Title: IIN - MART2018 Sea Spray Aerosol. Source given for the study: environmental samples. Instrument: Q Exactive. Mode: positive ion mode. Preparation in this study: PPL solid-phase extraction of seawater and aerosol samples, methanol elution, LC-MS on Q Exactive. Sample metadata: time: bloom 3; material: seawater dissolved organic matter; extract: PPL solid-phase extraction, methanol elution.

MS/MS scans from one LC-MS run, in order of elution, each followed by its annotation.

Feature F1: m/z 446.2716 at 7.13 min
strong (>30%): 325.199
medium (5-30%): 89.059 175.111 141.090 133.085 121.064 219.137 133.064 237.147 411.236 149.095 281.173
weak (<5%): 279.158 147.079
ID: Likely formula C22H36O8 ([M+NH4]+, ion C22H40NO8+).
Assigned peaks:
- 411.236 C22H35O7+ loss of H2O + NH3
- 325.199 C18H29O5+
- 281.173 C16H25O4+
- 237.147 C14H21O3+
- 219.137 C14H19O2+
- 175.111 C12H15O+
- 149.095 C10H13O+
- 147.079 C10H11O+
- 141.090 C8H13O2+
- 133.085 C6H13O3+
- 133.064 C9H9O+
- 121.064 C8H9O+
- 89.059 C4H9O2+

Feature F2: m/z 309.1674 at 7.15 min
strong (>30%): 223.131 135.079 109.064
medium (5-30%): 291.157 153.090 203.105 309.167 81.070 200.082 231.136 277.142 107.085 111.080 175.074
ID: Composition C17H25O5+; not identified further.
Assigned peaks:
- 309.167 precursor
- 291.157 C17H23O4+ loss of H2O
- 277.142 C16H21O4+ loss of CH4O
- 231.136 C15H19O2+ loss of C2H6O3
- 223.131 C13H19O3+ loss of C4H6O2
- 203.105 C13H15O2+
- 175.074 C11H11O2+
- 153.090 C9H13O2+
- 135.079 C9H11O+
- 111.080 C7H11O+
- 109.064 C7H9O+
- 107.085 C8H11+
- 81.070 C6H9+

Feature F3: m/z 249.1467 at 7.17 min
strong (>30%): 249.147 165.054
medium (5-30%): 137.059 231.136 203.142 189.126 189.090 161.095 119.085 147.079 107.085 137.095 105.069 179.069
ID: Composition C15H21O3+; not identified further.
Assigned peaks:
- 249.147 precursor
- 231.136 C15H19O2+ loss of H2O
- 203.142 C14H19O+ loss of CH2O2
- 189.126 C13H17O+ loss of C2H4O2
- 189.090 C12H13O2+ loss of C3H8O
- 179.069 C10H11O3+ loss of C5H10
- 165.054 C9H9O3+ loss of C6H12
- 161.095 C11H13O+ loss of C4H8O2
- 147.079 C10H11O+
- 137.095 C9H13O+
- 137.059 C8H9O2+
- 119.085 C9H11+
- 107.085 C8H11+
- 105.069 C8H9+

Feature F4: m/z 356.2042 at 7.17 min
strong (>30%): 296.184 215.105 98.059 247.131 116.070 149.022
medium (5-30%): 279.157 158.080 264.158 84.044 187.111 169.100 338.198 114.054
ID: Composition C18H30NO6+; not identified further.
Assigned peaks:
- 296.184 C16H26NO4+ loss of C2H4O2
- 279.157 C16H23O4+ loss of C2H7NO2
- 264.158 C15H22NO3+ loss of C3H8O3
- 247.131 C15H19O3+
- 187.111 C13H15O+
- 169.100 C13H13+
- 158.080 C7H12NO3+
- 149.022 C8H5O3+
- 116.070 C5H10NO2+
- 114.054 C5H8NO2+
- 98.059 C5H8NO+
- 84.044 C4H6NO+

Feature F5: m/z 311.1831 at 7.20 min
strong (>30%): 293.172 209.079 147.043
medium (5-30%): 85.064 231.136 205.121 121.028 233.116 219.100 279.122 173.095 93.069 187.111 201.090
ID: Composition C17H27O5+; not identified further.
Assigned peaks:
- 293.172 C17H25O4+ loss of H2O
- 233.116 C14H17O3+ loss of C3H10O2
- 231.136 C15H19O2+ loss of C2H8O3
- 209.079 C11H13O4+
- 205.121 C13H17O2+
- 147.043 C9H7O2+
- 121.028 C7H5O2+
- 93.069 C7H9+
- 85.064 C5H9O+

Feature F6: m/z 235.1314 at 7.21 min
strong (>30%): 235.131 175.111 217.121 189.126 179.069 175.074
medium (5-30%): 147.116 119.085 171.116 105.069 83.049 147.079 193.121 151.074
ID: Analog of Terrecyclic Acid (C=C1C(=O)CC2C3CCC(C(=O)O)C12CC3(C)C); mass difference -14.0157, -CH2. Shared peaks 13, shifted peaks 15. That gives C14H18O3 ([M+H]+). The link is tentative.
Assigned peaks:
- 235.131 precursor
- 217.121 C14H17O2+ loss of H2O
- 193.121 C12H17O2+ loss of C2H2O
- 189.126 C13H17O+ loss of CH2O2
- 179.069 C10H11O3+ loss of C4H8
- 175.111 C12H15O+ loss of C2H4O2
- 175.074 C11H11O2+ loss of C3H8O
- 171.116 C13H15+ loss of CH2O2 + H2O
- 151.074 C9H11O2+ loss of C5H8O
- 147.116 C11H15+ loss of C3H4O3
- 147.079 C10H11O+ loss of C4H8O2
- 119.085 C9H11+
- 105.069 C8H9+

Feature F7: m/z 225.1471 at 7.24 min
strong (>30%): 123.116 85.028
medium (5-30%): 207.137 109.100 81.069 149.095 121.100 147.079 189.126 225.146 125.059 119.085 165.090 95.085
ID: Composition C13H21O3+; not identified further.
Assigned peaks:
- 225.146 precursor
- 207.137 C13H19O2+ loss of H2O
- 189.126 C13H17O+ loss of 2 H2O
- 165.090 C10H13O2+ loss of C3H8O
- 149.095 C10H13O+ loss of C3H8O2
- 147.079 C10H11O+ loss of C3H10O2
- 125.059 C7H9O2+
- 123.116 C9H15+
- 121.100 C9H13+
- 119.085 C9H11+
- 109.100 C8H13+
- 95.085 C7H11+
- 85.028 C4H5O2+
- 81.069 C6H9+

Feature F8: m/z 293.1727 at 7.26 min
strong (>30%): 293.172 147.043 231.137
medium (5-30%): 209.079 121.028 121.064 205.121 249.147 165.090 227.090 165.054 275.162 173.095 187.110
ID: Composition C17H25O4+; not identified further.
Assigned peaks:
- 293.172 precursor
- 275.162 C17H23O3+ loss of H2O
- 249.147 C15H21O3+ loss of C2H4O
- 231.137 C15H19O2+ loss of C2H6O2
- 209.079 C11H13O4+ loss of C6H12
- 205.121 C13H17O2+ loss of C4H8O2
- 187.110 C13H15O+
- 173.095 C12H13O+
- 165.090 C10H13O2+
- 165.054 C9H9O3+
- 147.043 C9H7O2+
- 121.064 C8H9O+
- 121.028 C7H5O2+

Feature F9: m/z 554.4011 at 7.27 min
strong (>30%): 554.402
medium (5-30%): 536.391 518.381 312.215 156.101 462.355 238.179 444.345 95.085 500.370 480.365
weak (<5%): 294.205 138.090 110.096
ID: Composition C31H56NO7+; not identified further.
Assigned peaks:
- 554.402 precursor
- 536.391 C31H54NO6+ loss of H2O
- 518.381 C31H52NO5+ loss of 2 H2O
- 500.370 C31H50NO4+ loss of 3 H2O
- 480.365 C28H50NO5+ loss of C3H6O2
- 462.355 C28H48NO4+ loss of C3H8O3
- 444.345 C28H46NO3+
- 312.215 C17H30NO4+
- 294.205 C17H28NO3+
- 238.179 C14H24NO2+
- 156.101 C8H14NO2+
- 138.090 C8H12NO+
- 110.096 C7H12N+
- 95.085 C7H11+

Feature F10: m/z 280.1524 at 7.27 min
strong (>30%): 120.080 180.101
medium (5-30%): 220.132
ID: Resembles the [M+H]+ spectrum of 3-hydroxypentanoyl phenylalanine (CCC(O)CC(=O)NC(Cc1ccccc1)C(=O)O, m/z 266.1387); the precursor differs by +CH2. (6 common, 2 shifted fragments) That gives C15H21NO4 ([M+H]+). Most simply one more CH2 (methylated form or homolog), position undetermined.
Assigned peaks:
- 220.132 C13H18NO2+ loss of C2H4O2
- 180.101 C10H14NO2+
- 120.080 C8H10N+

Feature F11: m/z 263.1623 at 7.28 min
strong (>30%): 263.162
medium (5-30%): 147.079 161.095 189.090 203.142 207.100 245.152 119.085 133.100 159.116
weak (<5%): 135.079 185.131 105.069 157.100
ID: Composition C16H23O3+; not identified further.
Assigned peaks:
- 263.162 precursor
- 245.152 C16H21O2+ loss of H2O
- 207.100 C12H15O3+ loss of C4H8
- 203.142 C14H19O+ loss of C2H4O2
- 189.090 C12H13O2+ loss of C4H10O
- 185.131 C14H17+ loss of C2H6O3
- 161.095 C11H13O+
- 159.116 C12H15+
- 157.100 C12H13+
- 147.079 C10H11O+
- 135.079 C9H11O+
- 133.100 C10H13+
- 119.085 C9H11+
- 105.069 C8H9+

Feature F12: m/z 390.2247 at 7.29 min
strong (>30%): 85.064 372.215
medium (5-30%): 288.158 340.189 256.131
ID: Composition C22H32NO5+; not identified further.
Assigned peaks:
- 372.215 C22H30NO4+ loss of H2O
- 340.189 C21H26NO3+ loss of CH6O2
- 288.158 C17H22NO3+
- 256.131 C16H18NO2+
- 85.064 C5H9O+

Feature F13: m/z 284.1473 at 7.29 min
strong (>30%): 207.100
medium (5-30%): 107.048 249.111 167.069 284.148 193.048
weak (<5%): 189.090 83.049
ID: Likely formula C14H18O5 ([M+NH4]+, ion C14H22NO5+).
Assigned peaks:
- 284.148 precursor
- 249.111 C14H17O4+ loss of H2O + NH3
- 207.100 C12H15O3+ loss of C2H7NO2
- 189.090 C12H13O2+ loss of C2H9NO3
- 167.069 C9H11O3+
- 107.048 C7H7O+
- 83.049 C5H7O+

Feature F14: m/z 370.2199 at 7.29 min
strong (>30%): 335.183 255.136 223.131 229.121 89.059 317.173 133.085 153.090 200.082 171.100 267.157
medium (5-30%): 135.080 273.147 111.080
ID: Likely formula C19H28O6 ([M+NH4]+, ion C19H32NO6+).
Assigned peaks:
- 335.183 C19H27O5+ loss of H2O + NH3
- 317.173 C19H25O4+ loss of 2 H2O + NH3
- 273.147 C17H21O3+ loss of C2H11NO3
- 267.157 C15H23O4+
- 255.136 C17H19O2+
- 223.131 C13H19O3+
- 200.082 C13H12O2+•
- 171.100 C9H15O3+
- 153.090 C9H13O2+
- 135.080 C9H11O+
- 133.085 C6H13O3+
- 111.080 C7H11O+
- 89.059 C4H9O2+

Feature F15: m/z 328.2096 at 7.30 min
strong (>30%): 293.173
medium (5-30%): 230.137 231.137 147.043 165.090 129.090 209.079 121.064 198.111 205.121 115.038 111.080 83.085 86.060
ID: Likely formula C17H26O5 ([M+NH4]+, ion C17H30NO5+).
Assigned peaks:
- 293.173 C17H25O4+ loss of H2O + NH3
- 231.137 C15H19O2+ loss of C2H11NO3
- 230.137 C11H20NO4+ loss of C6H10O
- 198.111 C10H16NO3+
- 165.090 C10H13O2+
- 147.043 C9H7O2+
- 129.090 C7H13O2+
- 121.064 C8H9O+
- 115.038 C5H7O3+
- 111.080 C7H11O+
- 83.085 C6H11+

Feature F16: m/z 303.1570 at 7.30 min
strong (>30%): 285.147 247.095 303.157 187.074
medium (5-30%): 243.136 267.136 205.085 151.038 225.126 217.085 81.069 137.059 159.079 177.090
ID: Composition C18H23O4+; not identified further.
Assigned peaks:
- 303.157 precursor
- 285.147 C18H21O3+ loss of H2O
- 267.136 C18H19O2+ loss of 2 H2O
- 247.095 C14H15O4+ loss of C4H8
- 243.136 C16H19O2+ loss of C2H4O2
- 225.126 C16H17O+ loss of C2H6O3
- 217.085 C13H13O3+ loss of C5H10O
- 205.085 C12H13O3+ loss of C6H10O
- 187.074 C12H11O2+
- 177.090 C11H13O2+
- 159.079 C11H11O+
- 151.038 C8H7O3+
- 137.059 C8H9O2+
- 81.069 C6H9+

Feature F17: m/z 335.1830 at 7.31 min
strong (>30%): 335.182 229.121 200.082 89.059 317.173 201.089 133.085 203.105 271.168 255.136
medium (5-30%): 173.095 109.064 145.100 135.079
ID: Composition C19H27O5+; not identified further. Possibly an in-source product of F14.
Assigned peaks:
- 335.182 precursor
- 317.173 C19H25O4+ loss of H2O
- 271.168 C18H23O2+ loss of CH2O2 + H2O
- 255.136 C17H19O2+ loss of C2H8O3
- 229.121 C15H17O2+
- 203.105 C13H15O2+
- 201.089 C13H13O2+
- 200.082 C13H12O2+•
- 173.095 C12H13O+
- 145.100 C11H13+
- 135.079 C9H11O+
- 109.064 C7H9O+

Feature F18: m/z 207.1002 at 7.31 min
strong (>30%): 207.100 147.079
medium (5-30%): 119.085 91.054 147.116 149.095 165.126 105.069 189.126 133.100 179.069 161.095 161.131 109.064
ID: Composition C12H15O3+; not identified further. Co-elutes with F13, which gives this ion as a fragment: possibly formed in the source.
Assigned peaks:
- 207.100 precursor
- 179.069 C10H11O3+ loss of C2H4
- 161.095 C11H13O+ loss of CH2O2
- 149.095 C10H13O+ loss of C2H2O2
- 147.079 C10H11O+ loss of C2H4O2
- 133.100 C10H13+ loss of C2H2O3
- 119.085 C9H11+ loss of C3H4O3
- 109.064 C7H9O+ loss of C5H6O2
- 105.069 C8H9+
- 91.054 C7H7+

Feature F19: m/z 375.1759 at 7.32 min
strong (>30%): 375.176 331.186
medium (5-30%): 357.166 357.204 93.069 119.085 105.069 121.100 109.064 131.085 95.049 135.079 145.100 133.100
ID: Likely formula C19H28O6 ([M+Na]+, ion C19H28NaO6+).
Assigned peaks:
- 375.176 precursor
- 331.186 C18H28NaO4+ loss of CO2
- 145.100 C11H13+
- 135.079 C9H11O+
- 133.100 C10H13+
- 131.085 C10H11+
- 121.100 C9H13+
- 119.085 C9H11+
- 109.064 C7H9O+
- 105.069 C8H9+
- 95.049 C6H7O+
- 93.069 C7H9+

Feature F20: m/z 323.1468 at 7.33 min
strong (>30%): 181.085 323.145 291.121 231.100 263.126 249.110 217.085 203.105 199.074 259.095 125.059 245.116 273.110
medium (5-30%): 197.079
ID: Composition C17H23O6+; not identified further.
Assigned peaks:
- 323.145 precursor
- 291.121 C16H19O5+ loss of CH4O
- 273.110 C16H17O4+ loss of CH6O2
- 263.126 C15H19O4+ loss of C2H4O2
- 259.095 C15H15O4+ loss of C2H8O2
- 249.110 C14H17O4+ loss of C3H6O2
- 245.116 C15H17O3+ loss of C2H6O3
- 231.100 C14H15O3+ loss of C3H8O3
- 217.085 C13H13O3+
- 203.105 C13H15O2+
- 197.079 C10H13O4+
- 181.085 C10H13O3+
- 125.059 C7H9O2+

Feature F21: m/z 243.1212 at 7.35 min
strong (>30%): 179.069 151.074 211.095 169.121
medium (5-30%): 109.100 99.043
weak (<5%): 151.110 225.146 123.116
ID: Likely formula C12H18O5 ([M+H]+, ion C12H19O5+).
Assigned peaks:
- 211.095 C11H15O4+ loss of CH4O
- 179.069 C10H11O3+ loss of C2H8O2
- 169.121 C10H17O2+ loss of C2H2O3
- 151.110 C10H15O+ loss of C2H4O4
- 151.074 C9H11O2+ loss of C3H8O3
- 123.116 C9H15+
- 109.100 C8H13+
- 99.043 C5H7O2+

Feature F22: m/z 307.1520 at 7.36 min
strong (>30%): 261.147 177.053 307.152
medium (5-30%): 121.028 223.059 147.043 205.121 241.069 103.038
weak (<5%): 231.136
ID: Composition C17H23O5+; not identified further.
Assigned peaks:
- 307.152 precursor
- 261.147 C16H21O3+ loss of CH2O2
- 231.136 C15H19O2+ loss of C2H4O3
- 223.059 C11H11O5+ loss of C6H12
- 205.121 C13H17O2+
- 177.053 C10H9O3+
- 147.043 C9H7O2+
- 121.028 C7H5O2+
- 103.038 C4H7O3+

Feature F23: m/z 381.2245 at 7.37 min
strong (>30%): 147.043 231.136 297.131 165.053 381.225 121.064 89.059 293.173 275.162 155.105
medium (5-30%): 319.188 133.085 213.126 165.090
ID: Composition C21H33O6+; not identified further.
Assigned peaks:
- 381.225 precursor
- 319.188 C19H27O4+ loss of C2H6O2
- 297.131 C15H21O6+ loss of C6H12
- 293.173 C17H25O4+ loss of C4H8O2
- 275.162 C17H23O3+
- 231.136 C15H19O2+
- 165.090 C10H13O2+
- 165.053 C9H9O3+
- 155.105 C9H15O2+
- 147.043 C9H7O2+
- 121.064 C8H9O+

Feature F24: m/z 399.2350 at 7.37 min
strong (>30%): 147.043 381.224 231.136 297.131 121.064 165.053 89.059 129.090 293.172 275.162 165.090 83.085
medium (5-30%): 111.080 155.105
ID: Composition C21H35O7+; not identified further.
Assigned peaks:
- 381.224 C21H33O6+ loss of H2O
- 297.131 C15H21O6+
- 293.172 C17H25O4+
- 165.090 C10H13O2+
- 165.053 C9H9O3+
- 155.105 C9H15O2+
- 147.043 C9H7O2+
- 129.090 C7H13O2+
- 121.064 C8H9O+
- 111.080 C7H11O+
- 89.059 C4H9O2+
- 83.085 C6H11+

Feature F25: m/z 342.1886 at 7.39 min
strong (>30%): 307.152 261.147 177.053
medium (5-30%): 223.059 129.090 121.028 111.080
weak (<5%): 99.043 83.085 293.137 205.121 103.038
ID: Likely formula C17H24O6 ([M+NH4]+, ion C17H28NO6+).
Assigned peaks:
- 307.152 C17H23O5+ loss of H2O + NH3
- 293.137 C16H21O5+ loss of CH7NO
- 261.147 C16H21O3+ loss of CH7NO3
- 205.121 C13H17O2+
- 177.053 C10H9O3+
- 129.090 C7H13O2+
- 121.028 C7H5O2+
- 111.080 C7H11O+
- 103.038 C4H7O3+
- 99.043 C5H7O2+
- 83.085 C6H11+

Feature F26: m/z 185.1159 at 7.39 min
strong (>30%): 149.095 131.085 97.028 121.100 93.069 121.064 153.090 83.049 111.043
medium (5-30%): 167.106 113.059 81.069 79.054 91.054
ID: Likely formula C10H16O3 ([M+H]+, ion C10H17O3+).
Assigned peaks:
- 167.106 C10H15O2+ loss of H2O
- 153.090 C9H13O2+ loss of CH4O
- 149.095 C10H13O+ loss of 2 H2O
- 131.085 C10H11+ loss of 3 H2O
- 121.100 C9H13+ loss of CH2O2 + H2O
- 121.064 C8H9O+ loss of C2H8O2
- 113.059 C6H9O2+ loss of C4H8O
- 111.043 C6H7O2+ loss of C4H10O
- 97.028 C5H5O2+ loss of C5H12O
- 93.069 C7H9+ loss of C3H8O3
- 91.054 C7H7+ loss of C3H10O3
- 83.049 C5H7O+
- 81.069 C6H9+
- 79.054 C6H7+

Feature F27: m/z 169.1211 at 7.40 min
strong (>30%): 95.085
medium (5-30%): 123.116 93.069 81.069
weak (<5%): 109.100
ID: Composition C10H17O2+; not identified further.
Assigned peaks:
- 123.116 C9H15+ loss of CH2O2
- 109.100 C8H13+ loss of C2H4O2
- 95.085 C7H11+ loss of C3H6O2
- 93.069 C7H9+ loss of C3H8O2
- 81.069 C6H9+ loss of C4H8O2

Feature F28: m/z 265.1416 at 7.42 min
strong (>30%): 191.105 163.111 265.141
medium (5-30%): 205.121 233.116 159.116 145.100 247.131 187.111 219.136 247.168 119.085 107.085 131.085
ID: Composition C15H21O4+; not identified further.
Assigned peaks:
- 265.141 precursor
- 247.131 C15H19O3+ loss of H2O
- 233.116 C14H17O3+ loss of CH4O
- 219.136 C14H19O2+ loss of CH2O2
- 205.121 C13H17O2+ loss of C2H4O2
- 191.105 C12H15O2+ loss of C3H6O2
- 187.111 C13H15O+ loss of C2H6O3
- 163.111 C11H15O+
- 159.116 C12H15+
- 145.100 C11H13+
- 131.085 C10H11+
- 119.085 C9H11+
- 107.085 C8H11+
Chance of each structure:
- CC1=C2C3OC(=O)C(C)C3(O)CCC2(C)CCC1=O as [M+H]+ (0.07)
- artemisinin, CC1CCC2C(C)C(=O)OC3OC4(C)CCC1C32OO4 as [M+H-H2O]+ (0.04)
- COC(=O)C1=CC2CC(C)(C)CC23CC(=O)OCC13 as [M+H]+ (0.03)
- none of these (0.86)

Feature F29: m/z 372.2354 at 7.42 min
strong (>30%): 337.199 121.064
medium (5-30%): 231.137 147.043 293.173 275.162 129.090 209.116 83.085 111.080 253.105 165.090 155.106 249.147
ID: Likely formula C19H30O6 ([M+NH4]+, ion C19H34NO6+).
Assigned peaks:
- 337.199 C19H29O5+ loss of H2O + NH3
- 293.173 C17H25O4+ loss of C2H9NO2
- 275.162 C17H23O3+ loss of C2H11NO3
- 209.116 C12H17O3+
- 165.090 C10H13O2+
- 155.106 C9H15O2+
- 147.043 C9H7O2+
- 129.090 C7H13O2+
- 121.064 C8H9O+
- 111.080 C7H11O+
- 83.085 C6H11+

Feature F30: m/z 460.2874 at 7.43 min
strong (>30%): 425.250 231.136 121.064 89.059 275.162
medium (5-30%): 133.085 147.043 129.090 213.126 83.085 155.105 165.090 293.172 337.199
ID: Likely formula C23H38O8 ([M+NH4]+, ion C23H42NO8+).
Assigned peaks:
- 425.250 C23H37O7+ loss of H2O + NH3
- 231.136 C15H19O2+
- 213.126 C15H17O+
- 165.090 C10H13O2+
- 155.105 C9H15O2+
- 147.043 C9H7O2+
- 133.085 C6H13O3+
- 129.090 C7H13O2+
- 121.064 C8H9O+
- 89.059 C4H9O2+
- 83.085 C6H11+

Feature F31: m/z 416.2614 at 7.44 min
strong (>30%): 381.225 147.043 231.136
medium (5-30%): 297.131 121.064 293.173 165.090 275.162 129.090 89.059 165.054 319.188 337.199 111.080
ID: Likely formula C21H34O7 ([M+NH4]+, ion C21H38NO7+).
Assigned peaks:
- 381.225 C21H33O6+ loss of H2O + NH3
- 337.199 C19H29O5+ loss of C2H9NO2
- 319.188 C19H27O4+ loss of C2H11NO3
- 165.090 C10H13O2+
- 165.054 C9H9O3+
- 147.043 C9H7O2+
- 129.090 C7H13O2+
- 121.064 C8H9O+
- 111.080 C7H11O+
- 89.059 C4H9O2+

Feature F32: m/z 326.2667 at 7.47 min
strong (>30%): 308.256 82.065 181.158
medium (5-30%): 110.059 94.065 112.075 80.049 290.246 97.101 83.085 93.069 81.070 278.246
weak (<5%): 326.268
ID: Composition C19H36NO3+; not identified further.
Assigned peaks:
- 326.268 precursor
- 308.256 C19H34NO2+ loss of H2O
- 290.246 C19H32NO+ loss of 2 H2O
- 278.246 C18H32NO+ loss of CH4O2
- 181.158 C12H21O+
- 112.075 C6H10NO+
- 110.059 C6H8NO+
- 97.101 C7H13+
- 94.065 C6H8N+
- 93.069 C7H9+
- 83.085 C6H11+
- 82.065 C5H8N+
- 81.070 C6H9+
- 80.049 C5H6N+

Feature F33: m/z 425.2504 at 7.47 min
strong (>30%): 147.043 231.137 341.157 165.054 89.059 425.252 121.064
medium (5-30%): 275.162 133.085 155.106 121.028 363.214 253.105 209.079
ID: Composition C23H37O7+; not identified further.
Assigned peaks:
- 425.252 precursor
- 363.214 C21H31O5+ loss of C2H6O2
- 341.157 C17H25O7+ loss of C6H12
- 275.162 C17H23O3+
- 253.105 C13H17O5+
- 231.137 C15H19O2+
- 209.079 C11H13O4+
- 165.054 C9H9O3+
- 155.106 C9H15O2+
- 147.043 C9H7O2+
- 133.085 C6H13O3+
- 121.064 C8H9O+
- 121.028 C7H5O2+
- 89.059 C4H9O2+
